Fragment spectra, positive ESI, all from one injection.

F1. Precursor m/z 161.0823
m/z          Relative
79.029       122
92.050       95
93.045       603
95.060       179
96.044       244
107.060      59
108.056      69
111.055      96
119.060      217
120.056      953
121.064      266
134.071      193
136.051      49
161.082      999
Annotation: The ion is C8H9N4+. Eluted at 0.4 min.
Peak formulas, by exact mass: 161.082 C8H9N4+ (precursor) | 134.071 C7H8N3+ loss of HCN | 121.064 C6H7N3+• | 120.056 C6H6N3+ loss of C2H3N | 119.060 C7H7N2+ loss of CH2N2 | 108.056 C5H6N3+ loss of C3H3N | 107.060 C6H7N2+ loss of C2H2N2 | 95.060 C5H7N2+ loss of C3H2N2 | 93.045 C5H5N2+ loss of C3H4N2 | 92.050 C6H6N+ loss of C2H3N3 | 79.029 C4H3N2+ loss of C4H6N2

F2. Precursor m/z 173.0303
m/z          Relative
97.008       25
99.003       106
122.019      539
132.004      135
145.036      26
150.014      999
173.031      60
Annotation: No confident match or formula. Eluted at 5.5 min.

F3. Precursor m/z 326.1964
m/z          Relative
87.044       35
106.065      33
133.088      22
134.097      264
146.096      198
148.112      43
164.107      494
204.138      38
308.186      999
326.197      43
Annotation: The ion is C17H28NO5+. Eluted at 4.6 min.
Peak formulas, by exact mass: 326.197 C17H28NO5+ (precursor) | 308.186 C17H26NO4+ loss of H2O | 164.107 C10H14NO+ | 148.112 C10H14N+ | 146.096 C10H12N+ | 134.097 C9H12N+

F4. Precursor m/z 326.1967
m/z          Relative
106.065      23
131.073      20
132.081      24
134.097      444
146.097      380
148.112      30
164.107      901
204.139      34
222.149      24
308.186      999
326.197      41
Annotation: The ion is C17H28NO5+. Eluted at 5.2 min.
Peak formulas, by exact mass: 326.197 C17H28NO5+ (precursor) | 308.186 C17H26NO4+ loss of H2O | 164.107 C10H14NO+ | 146.097 C10H12N+ | 134.097 C9H12N+

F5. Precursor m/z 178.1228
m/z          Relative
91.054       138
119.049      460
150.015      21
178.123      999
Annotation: The ion is C11H16NO+. Eluted at 0.7 min.
Structure candidates for C11H16NO [M]+, most likely first: trimethyl(phenacyl)azanium, C[N+](C)(C)CC(=O)c1ccccc1, p=0.15 | (2-formylphenyl)methyl-trimethylazanium, C[N+](C)(C)Cc1ccccc1C=O, p=0.05 | not listed, p=0.80
Peak formulas, by exact mass: 178.123 C11H16NO+ (precursor) | 119.049 C8H7O+ loss of C3H9N | 91.054 C7H7+ loss of C4H9NO

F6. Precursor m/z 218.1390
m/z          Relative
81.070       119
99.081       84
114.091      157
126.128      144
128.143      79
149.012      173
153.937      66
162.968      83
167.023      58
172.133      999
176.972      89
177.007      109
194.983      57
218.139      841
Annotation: The ion is C10H20NO4+. Likely class: Carboxylic acids and derivatives. Eluted at 0.7 min.
Peak formulas, by exact mass: 218.139 C10H20NO4+ (precursor) | 172.133 C9H18NO2+ loss of CH2O2 | 128.143 C8H18N+ loss of C2H2O4 | 126.128 C8H16N+ loss of C2H4O4 | 114.091 C6H12NO+ | 99.081 C6H11O+ | 81.070 C6H9+

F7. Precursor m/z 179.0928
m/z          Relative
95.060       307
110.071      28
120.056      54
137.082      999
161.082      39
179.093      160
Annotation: The ion is C8H11N4O+. Eluted at 0.5 min.
Peak formulas, by exact mass: 179.093 C8H11N4O+ (precursor) | 137.082 C6H9N4+ loss of C2H2O | 120.056 C6H6N3+ loss of C2H5NO | 95.060 C5H7N2+ loss of C3H4N2O

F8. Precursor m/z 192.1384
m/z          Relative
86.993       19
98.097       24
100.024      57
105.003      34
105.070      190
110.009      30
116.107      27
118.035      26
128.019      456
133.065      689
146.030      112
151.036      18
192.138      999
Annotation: The ion is C12H18NO+. Eluted at 0.7 min.
Peak formulas, by exact mass: 192.138 C12H18NO+ (precursor) | 133.065 C9H9O+ loss of C3H9N | 105.070 C8H9+ loss of C4H9NO

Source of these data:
Mass spectrometer: Q Exactive
Method: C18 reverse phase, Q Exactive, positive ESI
Run type: blank
Project: Lab ETNP 2017 and 2018
